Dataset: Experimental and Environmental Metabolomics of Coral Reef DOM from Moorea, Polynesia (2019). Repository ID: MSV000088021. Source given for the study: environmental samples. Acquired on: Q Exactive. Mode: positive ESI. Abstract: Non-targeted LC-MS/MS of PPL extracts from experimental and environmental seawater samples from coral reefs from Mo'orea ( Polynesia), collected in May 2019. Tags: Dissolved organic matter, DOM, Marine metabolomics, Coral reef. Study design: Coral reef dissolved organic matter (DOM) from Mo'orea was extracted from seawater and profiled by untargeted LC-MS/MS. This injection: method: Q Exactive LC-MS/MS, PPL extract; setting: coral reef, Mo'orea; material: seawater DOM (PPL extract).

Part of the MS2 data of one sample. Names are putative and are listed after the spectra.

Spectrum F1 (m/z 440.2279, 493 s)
101.0599:45[C5H9O2+] 107.0857:29[C8H11+] 133.1013:30[C10H13+] 157.1015:29[C12H13+] 215.1069:29[C14H15O2+] 225.1285:31[C16H17O+] 229.1227:33[C15H17O2+] 243.1385:30[C16H19O2+] 257.1542:30[C17H21O2+] 267.1383:39 271.1335:34 285.1128:28 285.1492:55 295.1335:31[C19H19O3+] 299.1284:35 299.1647:43[C19H23O3+] 303.1597:33[C18H23O4+] 313.1442:60[C19H21O4+] 317.1386:31 317.1757:33[C19H25O4+] 327.1598:58[C20H23O4+] 331.1545:41[C19H23O5+] 345.1329:28[C19H21O6+ (loss of C3H13NO2)] 345.1704:89[C20H25O5+ (loss of C2H9NO3)] 355.1545:40[C21H23O5+ (loss of CH11NO3)] 359.1863:43[C21H27O5+ (loss of CH7NO3)] 363.1435:30[C19H23O7+ (loss of C3H11NO)] 363.1813:46[C20H27O6+ (loss of C2H7NO2)] 373.1652:93[C21H25O6+ (loss of CH9NO2)] 377.1971:35[C21H29O6+ (loss of CH5NO2)] 387.1798:36[C22H27O6+ (loss of 2 H2O + NH3)] 387.2191:28 391.1369:30 391.1762:98[C21H27O7+ (loss of CH7NO)] 405.1905:100[C22H29O7+ (loss of H2O + NH3)] 423.2083:61
Spectrum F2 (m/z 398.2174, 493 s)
107.0857:31[C8H11+] 119.0856:30[C9H11+] 133.1013:31[C10H13+] 157.1014:28[C12H13+] 215.1072:34[C14H15O2+] 229.1227:42 243.1021:29 243.1385:51 257.1179:28 257.1542:42[C17H21O2+] 261.1489:35[C16H21O3+] 271.1334:54[C17H19O3+] 275.1281:33 275.1646:30[C17H23O3+] 285.1489:67[C18H21O3+] 289.1078:31 289.1440:49[C17H21O4+] 303.1234:41[C17H19O5+ (loss of C3H13NO2)] 303.1597:82[C18H23O4+ (loss of C2H9NO3)] 307.1545:36[C17H23O5+ (loss of C3H9NO2)] 313.1441:35[C19H21O4+ (loss of CH11NO3)] 317.1387:30[C18H21O5+ (loss of C2H11NO2)] 317.1754:50[C19H25O4+ (loss of CH7NO3)] 321.1337:43[C17H21O6+ (loss of C3H11NO)] 321.1703:53[C18H25O5+ (loss of C2H7NO2)] 331.1546:82[C19H23O5+ (loss of CH9NO2)] 331.1910:29 335.1489:29[C18H23O6+ (loss of C2H9NO)] 335.1860:65[C19H27O5+ (loss of CH5NO2)] 345.1700:49[C20H25O5+ (loss of 2 H2O + NH3)] 349.1279:48 349.1654:97[C19H25O6+ (loss of CH7NO)] 363.1430:29 363.1808:100[C20H27O6+ (loss of H2O + NH3)] 381.1528:39 381.1918:85[C20H29O7+ (loss of NH3)]
Spectrum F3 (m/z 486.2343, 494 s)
93.0700:51[C7H9+] 95.0491:52[C6H7O+] 95.0856:51[C7H11+] 99.0441:52[C5H7O2+] 107.0857:47[C8H11+] 109.0649:64[C7H9O+] 119.0857:48[C9H11+] 123.0806:54[C8H11O+] 135.0808:54[C9H11O+] 151.0755:44[C9H11O2+] 159.0807:50[C11H11O+] 167.0707:55[C9H11O3+] 177.0913:50[C11H13O2+] 215.1073:50[C14H15O2+] 231.1021:46[C14H15O3+] 253.1240:48 257.1172:50[C16H17O3+] 271.1329:54 285.1129:50 299.1281:67 313.1436:72 317.1386:52 327.1229:52 331.1546:73 341.1387:54[C20H21O5+] 345.1333:49 359.1496:100[C20H23O6+] 373.1646:61[C21H25O6+] 377.1603:69[C20H25O7+] 387.1437:59[C21H23O7+ (loss of C2H13NO3)] 391.1764:96[C21H27O7+ (loss of C2H9NO3)] 405.1509:71 409.1903:49 419.1663:94 437.1832:95 451.1909:84
Spectrum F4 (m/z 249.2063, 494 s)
97.1013:13[C7H13+] 99.0805:3 101.0962:4[C6H13O+] 107.0856:2 115.1119:100[C7H15O+] 117.0911:59[C6H13O2+] 119.0857:3 121.1015:2 133.1015:2 145.1013:2 147.0806:3 161.0962:3 161.1329:3 171.0807:3 173.1539:68[C10H21O2+ (loss of C3H8O2)] 175.0750:2 175.1118:3 189.0913:6 189.1280:5 203.1431:3 217.0868:4 231.1382:4 231.1744:3 249.2061:6[C13H29O4+ precursor]
Spectrum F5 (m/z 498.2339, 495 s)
81.0701:41[C6H9+] 95.0492:42[C6H7O+] 95.0857:39[C7H11+] 97.0650:44[C6H9O+] 107.0857:46[C8H11+] 109.0650:49[C7H9O+] 115.0755:100[C6H11O2+] 119.0856:48[C9H11+] 121.0649:39[C8H9O+] 121.1012:45[C9H13+] 123.0805:38[C8H11O+] 135.0803:40[C9H11O+] 145.1012:38[C11H13+] 149.0964:39[C10H13O+] 151.0759:40[C9H11O2+] 161.0963:38[C11H13O+] 177.0915:40[C11H13O2+] 203.1068:38[C13H15O2+] 215.1072:39[C14H15O2+] 217.1219:40[C14H17O2+] 229.1228:39[C15H17O2+] 283.1331:49 311.1282:52 325.1435:46 329.1387:38 343.1544:61 353.1379:43[C21H21O5+] 357.1705:44[C21H25O5+] 371.1489:67[C21H23O6+] 385.1622:43 389.1591:51[C21H25O7+] 403.1735:72 431.1620:71 449.1792:91 463.1859:73 481.2074:43[C24H33O10+ (loss of NH3)]
Spectrum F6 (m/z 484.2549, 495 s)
93.0701:26[C7H9+] 95.0492:31[C6H7O+] 107.0857:30[C8H11+] 109.0649:27[C7H9O+] 114.0915:100 119.0858:31[C9H11+] 121.1013:29[C9H13+] 123.0805:30[C8H11O+] 133.1015:31[C10H13+] 149.0965:27[C10H13O+] 161.0965:25[C11H13O+] 189.0909:25[C12H13O2+] 208.1337:36[C12H18NO2+] 269.1176:28 283.1332:36 297.1127:25 311.1279:29 311.1647:27 315.1227:28 329.1386:37 329.1757:26 338.2444:75 339.1598:30[C21H23O4+] 343.1543:27 357.1331:38 357.1706:35[C21H25O5+] 371.1865:37[C22H27O5+] 375.1424:30 389.1590:40[C21H25O7+ (loss of C3H13NO2)] 389.1975:38[C22H29O6+ (loss of C2H9NO3)] 399.1820:31 417.1512:27 417.1979:53 431.2043:37 435.1569:54 449.2252:58
Spectrum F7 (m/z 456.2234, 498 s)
95.0492:37[C6H7O+] 107.0857:45[C8H11+] 109.0650:43[C7H9O+] 119.0857:34[C9H11+] 123.0805:38[C8H11O+] 167.0707:35[C9H11O3+] 241.1232:47[C16H17O2+] 245.1174:35[C15H17O3+] 255.1388:35 259.1327:41[C16H19O3+] 269.1176:46 273.1485:38[C17H21O3+] 283.1331:52 287.1280:52 301.1437:54 311.1276:42[C19H19O4+] 315.1594:46[C19H23O4+] 319.1542:39[C18H23O5+] 329.1385:71[C19H21O5+] 329.1753:40[C20H25O4+] 343.1541:46[C20H23O5+] 343.1913:46[C21H27O4+] 347.1492:64[C19H23O6+] 357.1330:38[C20H21O6+ (loss of C2H13NO3)] 361.1649:81[C20H25O6+ (loss of C2H9NO3)] 361.2024:36[C21H29O5+ (loss of CH5NO4)] 371.1877:37 375.1438:40[C20H23O7+ (loss of C2H11NO2)] 379.1766:51[C20H27O7+ (loss of C2H7NO2)] 389.1595:78[C21H25O7+ (loss of CH9NO2)] 389.1981:42 393.1915:40[C21H29O7+ (loss of CH5NO2)] 407.1701:100[C21H27O8+ (loss of CH7NO)] 421.1774:58 421.2251:47 439.1960:56[C22H31O9+ (loss of NH3)]
Spectrum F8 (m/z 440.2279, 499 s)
95.0494:27[C6H7O+] 95.0856:27[C7H11+] 107.0856:31[C8H11+] 119.0857:36[C9H11+] 121.1014:28[C9H13+] 133.1013:28[C10H13+] 157.1013:28[C12H13+] 171.1167:27[C13H15+] 229.1225:29[C15H17O2+] 243.1383:29[C16H19O2+] 257.1177:27 257.1541:34[C17H21O2+] 267.1385:39 271.1331:36 285.1490:58 295.1330:29[C19H19O3+] 299.1281:30 299.1645:43[C19H23O3+] 303.1595:31[C18H23O4+] 313.1439:60[C19H21O4+] 317.1389:31 317.1754:30[C19H25O4+] 327.1596:63[C20H23O4+] 331.1547:51[C19H23O5+] 341.1389:30[C20H21O5+ (loss of C2H13NO3)] 345.1702:84[C20H25O5+ (loss of C2H9NO3)] 355.1543:32[C21H23O5+ (loss of CH11NO3)] 359.1862:39[C21H27O5+ (loss of CH7NO3)] 363.1809:35[C20H27O6+ (loss of C2H7NO2)] 373.1649:76[C21H25O6+ (loss of CH9NO2)] 377.1999:35 387.1772:39 391.1758:100[C21H27O7+ (loss of CH7NO)] 405.1913:87[C22H29O7+ (loss of H2O + NH3)] 422.2570:29 423.2069:49

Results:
F1 (440.2279): C22H34NO8+; most likely C22H30O8 as [M+NH4]+. No structure assigned. (p = 0.97)
F2 (398.2174): C20H32NO7+; most likely C20H28O7 as [M+NH4]+. No structure assigned.
F3 (486.2343): C23H36NO10+; most likely C23H32O10 as [M+NH4]+. No structure assigned. (p = 0.97)
F4 (249.2063): C13H29O4+; most likely C13H28O4 as [M+H]+. No structure assigned. Class: Organooxygen compounds. (p = 0.99)
F5 (498.2339): The ion is C24H36NO10+.
F6 (484.2549): The ion is C24H38NO9+. (p = 0.99)
F7 (456.2234): C22H34NO9+; most likely C22H30O9 as [M+NH4]+. No structure assigned.
F8 (440.2279): C22H34NO8+; most likely C22H30O8 as [M+NH4]+. No structure assigned.
